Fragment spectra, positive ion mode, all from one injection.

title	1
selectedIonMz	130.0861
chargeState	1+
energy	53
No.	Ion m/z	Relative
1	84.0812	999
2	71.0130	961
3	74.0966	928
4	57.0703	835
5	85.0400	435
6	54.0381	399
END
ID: Ion formula C6H12NO2+; adduct and structure open. Retention time: 26.3 min.
Fragment ions: 57.0703 = C4H9+ (loss of C2H3NO2); 71.0130 = C3H3O2+ (loss of C3H9N); 74.0966 = C4H12N+ (loss of C2O2); 84.0812 = C5H10N+ (loss of CH2O2)

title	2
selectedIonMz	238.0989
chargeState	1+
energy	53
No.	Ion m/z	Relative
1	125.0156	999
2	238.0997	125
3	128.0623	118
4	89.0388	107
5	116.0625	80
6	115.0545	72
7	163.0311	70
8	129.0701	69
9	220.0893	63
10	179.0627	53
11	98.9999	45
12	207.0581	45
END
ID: [M+H]+, C13H16ClNO, c1ccc(C2(NC)CCCCC2=O)c(Cl)c1, Ketamine [level 2] Stereochemistry is not determined. Compound class: Benzene and substituted derivatives. Retention time: 26.4 min.
Fragment ions: 89.0388 = C7H5+; 98.9999 = C5H4Cl+; 115.0545 = C9H7+; 125.0156 = C7H6Cl+ chlorobenzyl; 128.0623 = C10H8+•; 129.0701 = C10H9+; 163.0311 = C10H8Cl+ (loss of C3H9NO); 238.0997 = precursor

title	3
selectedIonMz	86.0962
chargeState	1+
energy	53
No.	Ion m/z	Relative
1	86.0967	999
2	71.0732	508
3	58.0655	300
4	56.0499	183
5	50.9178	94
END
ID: Ion formula C5H12N+; adduct and structure open. Class: Organonitrogen compounds. Retention time: 26.4 min.
Fragment ions: 56.0499 = C3H6N+ (loss of C2H6); 58.0655 = C3H8N+ (loss of C2H4); 86.0967 = precursor

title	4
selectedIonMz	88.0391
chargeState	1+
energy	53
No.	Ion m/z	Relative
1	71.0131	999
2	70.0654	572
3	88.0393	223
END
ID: Ion formula C3H6NO2+; adduct and structure open. Retention time: 26.4 min.
Fragment ions: 71.0131 = C3H3O2+ (loss of NH3); 88.0393 = precursor

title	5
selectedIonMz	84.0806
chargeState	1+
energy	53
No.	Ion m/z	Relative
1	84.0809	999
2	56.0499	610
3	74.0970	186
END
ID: Ion formula C5H10N+; adduct and structure open. Retention time: 26.5 min.
Fragment ions: 56.0499 = C3H6N+ (loss of C2H4); 84.0809 = precursor
Candidates for C5H11NO [M+H-H2O]+, with the chance of each: N-Butylformamide, CCCCNC=O (0.17); Diethylformamide, CCN(C=O)CC (0.03); none of these (0.80)

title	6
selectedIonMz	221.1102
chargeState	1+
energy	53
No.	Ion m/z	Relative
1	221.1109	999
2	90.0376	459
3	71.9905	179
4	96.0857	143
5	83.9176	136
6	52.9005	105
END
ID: C12H16N2S, seen as [M+H]+; assigned to Xylazine, Cc1cccc(C)c1NC1=NCCCS1. Class: Benzene and substituted derivatives. Retention time: 26.6 min.
Fragment ions: 71.9905 = C2H2NS+; 90.0376 = C3H8NS+; 221.1109 = precursor
Candidates for C12H16N2S [M+H]+, with the chance of each: Xylazine, Cc1cccc(C)c1NC1=NCCCS1 (0.95); none of these (0.05)

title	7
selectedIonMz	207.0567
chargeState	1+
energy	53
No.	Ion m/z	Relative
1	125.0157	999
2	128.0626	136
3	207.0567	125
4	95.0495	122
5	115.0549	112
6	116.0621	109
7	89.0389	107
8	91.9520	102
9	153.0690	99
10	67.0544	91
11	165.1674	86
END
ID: Ion formula C12H12ClO+; adduct and structure open. Retention time: 26.6 min.
Fragment ions: 67.0544 = C5H7+; 89.0389 = C7H5+; 95.0495 = C6H7O+; 115.0549 = C9H7+ (loss of C3H5ClO); 116.0621 = C9H8+•; 125.0157 = C7H6Cl+ (loss of C5H6O); 128.0626 = C10H8+•; 207.0567 = precursor
Candidates for C12H13ClO2 [M+H-H2O]+, with the chance of each: 2-(2-chlorophenyl)-2-hydroxycyclohexan-1-one, O=C1CCCCC1(O)c1ccccc1Cl (0.15); none of these (0.85)

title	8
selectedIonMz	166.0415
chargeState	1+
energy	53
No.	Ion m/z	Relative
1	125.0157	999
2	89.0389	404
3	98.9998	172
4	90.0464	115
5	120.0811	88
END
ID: Ion formula C9H9ClN+; adduct and structure open. Class: Benzene and substituted derivatives. Retention time: 26.6 min.
Fragment ions: 89.0389 = C7H5+ (loss of C2H4ClN); 90.0464 = C7H6+•; 98.9998 = C5H4Cl+ (loss of C4H5N); 125.0157 = C7H6Cl+ (loss of C2H3N)

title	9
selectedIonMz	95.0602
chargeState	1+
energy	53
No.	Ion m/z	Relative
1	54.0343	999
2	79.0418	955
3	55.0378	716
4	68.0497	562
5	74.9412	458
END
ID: Ion formula C5H7N2+; adduct and structure open. Retention time: 26.6 min.
Fragment ions: 54.0343 = C3H4N+ (loss of C2H3N); 68.0497 = C4H6N+ (loss of HCN); 79.0418 = C5H5N+•

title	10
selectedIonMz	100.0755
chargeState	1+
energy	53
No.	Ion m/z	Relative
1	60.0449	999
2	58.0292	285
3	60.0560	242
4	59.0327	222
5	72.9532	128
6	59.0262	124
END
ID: Ion formula C5H10NO+; adduct and structure open. Retention time: 26.6 min.
Fragment ions: 58.0292 = C2H4NO+ (loss of C3H6); 60.0449 = C2H6NO+ (loss of C3H4)

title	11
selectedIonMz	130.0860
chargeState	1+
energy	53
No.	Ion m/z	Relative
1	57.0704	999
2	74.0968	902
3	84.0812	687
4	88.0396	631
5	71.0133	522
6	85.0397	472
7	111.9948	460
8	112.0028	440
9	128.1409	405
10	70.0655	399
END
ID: Ion formula C6H12NO2+; adduct and structure open. Retention time: 26.7 min.
Fragment ions: 57.0704 = C4H9+ (loss of C2H3NO2); 70.0655 = C4H8N+ (loss of C2H4O2); 71.0133 = C3H3O2+ (loss of C3H9N); 74.0968 = C4H12N+ (loss of C2O2); 84.0812 = C5H10N+ (loss of CH2O2); 88.0396 = C3H6NO2+ (loss of C3H6)

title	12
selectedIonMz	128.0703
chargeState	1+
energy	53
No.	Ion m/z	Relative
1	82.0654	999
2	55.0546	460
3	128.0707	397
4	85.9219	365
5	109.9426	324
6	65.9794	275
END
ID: Ion formula C6H10NO2+; adduct and structure open. Retention time: 26.7 min.
Fragment ions: 55.0546 = C4H7+ (loss of C2H3NO2); 82.0654 = C5H8N+ (loss of CH2O2); 128.0707 = precursor
Candidates for C6H9NO2 [M+H]+, with the chance of each: 2,3,4,5-tetrahydropyridine-2-carboxylic acid, O=C(O)C1CCCC=N1 (0.34); 4-methyl-2-pyrroline-5-carboxylic acid, CC1C=CNC1C(=O)O (0.13); 4-Methylene-proline, C=C1CNC(C(=O)O)C1 (0.10); none of these (0.43)

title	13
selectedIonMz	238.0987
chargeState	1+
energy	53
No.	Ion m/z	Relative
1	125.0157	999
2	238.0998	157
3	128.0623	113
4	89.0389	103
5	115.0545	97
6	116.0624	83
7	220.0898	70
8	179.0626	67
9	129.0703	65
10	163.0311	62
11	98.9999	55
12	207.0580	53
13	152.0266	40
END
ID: [M+H]+, C13H16ClNO, CNC1(c2ccccc2Cl)CCCCC1=O, Ketamine [level 2]. Class: Benzenoids / Benzene and substituted derivatives. Retention time: 26.7 min.
Fragment ions: 89.0389 = C7H5+; 98.9999 = C5H4Cl+; 115.0545 = C9H7+; 125.0157 = C7H6Cl+ chlorobenzyl; 128.0623 = C10H8+•; 129.0703 = C10H9+; 152.0266 = C8H7ClN+ (loss of C5H10O); 163.0311 = C10H8Cl+ (loss of C3H9NO); 238.0998 = precursor

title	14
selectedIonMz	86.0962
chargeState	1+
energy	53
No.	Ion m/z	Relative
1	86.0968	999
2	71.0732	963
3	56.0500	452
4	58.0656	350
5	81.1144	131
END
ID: Ion formula C5H12N+; adduct and structure open. Class: Organonitrogen compounds. Retention time: 26.7 min.
Fragment ions: 56.0500 = C3H6N+ (loss of C2H6); 58.0656 = C3H8N+ (loss of C2H4); 86.0968 = precursor

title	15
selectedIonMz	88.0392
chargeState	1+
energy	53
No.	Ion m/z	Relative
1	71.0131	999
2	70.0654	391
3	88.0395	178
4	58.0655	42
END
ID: Ion formula C3H6NO2+; adduct and structure open. Retention time: 26.8 min.
Fragment ions: 71.0131 = C3H3O2+ (loss of NH3); 88.0395 = precursor

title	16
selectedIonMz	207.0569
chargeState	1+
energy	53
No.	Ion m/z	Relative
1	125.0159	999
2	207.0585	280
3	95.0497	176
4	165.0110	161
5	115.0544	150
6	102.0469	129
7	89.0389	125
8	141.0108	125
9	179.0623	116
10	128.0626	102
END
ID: Ion formula C12H12ClO+; adduct and structure open. Retention time: 27.0 min.
Fragment ions: 89.0389 = C7H5+; 95.0497 = C6H7O+; 102.0469 = C8H6+•; 115.0544 = C9H7+ (loss of C3H5ClO); 125.0159 = C7H6Cl+ (loss of C5H6O); 128.0626 = C10H8+•; 141.0108 = C7H6ClO+ (loss of C5H6); 165.0110 = C9H6ClO+ (loss of C3H6); 179.0623 = C11H12Cl+ (loss of CO); 207.0585 = precursor
Candidates for C12H13ClO2 [M+H-H2O]+, with the chance of each: 2-(2-chlorophenyl)-2-hydroxycyclohexan-1-one, O=C1CCCCC1(O)c1ccccc1Cl (0.15); none of these (0.85)

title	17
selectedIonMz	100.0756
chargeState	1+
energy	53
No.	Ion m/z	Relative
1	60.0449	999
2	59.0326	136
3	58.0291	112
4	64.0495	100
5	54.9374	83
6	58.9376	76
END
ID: Ion formula C5H10NO+; adduct and structure open. Retention time: 27.0 min.
Fragment ions: 58.0291 = C2H4NO+ (loss of C3H6); 60.0449 = C2H6NO+ (loss of C3H4)

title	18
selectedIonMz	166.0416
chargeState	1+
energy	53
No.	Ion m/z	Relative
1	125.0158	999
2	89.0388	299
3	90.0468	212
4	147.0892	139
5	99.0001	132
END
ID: Ion formula C9H9ClN+; adduct and structure open. Class: Benzene and substituted derivatives. Retention time: 27.0 min.
Fragment ions: 89.0388 = C7H5+ (loss of C2H4ClN); 90.0468 = C7H6+•; 99.0001 = C5H4Cl+ (loss of C4H5N); 125.0158 = C7H6Cl+ (loss of C2H3N)

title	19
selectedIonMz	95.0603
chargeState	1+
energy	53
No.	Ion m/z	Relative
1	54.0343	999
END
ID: Ion formula C5H7N2+; adduct and structure open. Retention time: 27.1 min.
Fragment ions: 54.0343 = C3H4N+ (loss of C2H3N)

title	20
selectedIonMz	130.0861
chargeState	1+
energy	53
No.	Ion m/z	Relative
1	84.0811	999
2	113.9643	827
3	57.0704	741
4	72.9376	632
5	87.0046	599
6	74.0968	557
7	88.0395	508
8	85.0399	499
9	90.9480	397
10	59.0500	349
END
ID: Ion formula C6H12NO2+; adduct and structure open. Retention time: 27.1 min.
Fragment ions: 57.0704 = C4H9+ (loss of C2H3NO2); 59.0500 = C3H7O+ (loss of C3H5NO); 74.0968 = C4H12N+ (loss of C2O2); 84.0811 = C5H10N+ (loss of CH2O2); 88.0395 = C3H6NO2+ (loss of C3H6)

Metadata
Source: Rattus norvegicus
Mass spectrometer: Thermo Q Exactive Orbitrap
Study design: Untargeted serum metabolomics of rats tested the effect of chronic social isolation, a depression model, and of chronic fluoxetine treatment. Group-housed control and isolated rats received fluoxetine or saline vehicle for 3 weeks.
Treatment: fluoxetine
Dose: 15 mg/kg/day
Time: 3 weeks treatment
Health: control (group housed)
Material: serum
Project: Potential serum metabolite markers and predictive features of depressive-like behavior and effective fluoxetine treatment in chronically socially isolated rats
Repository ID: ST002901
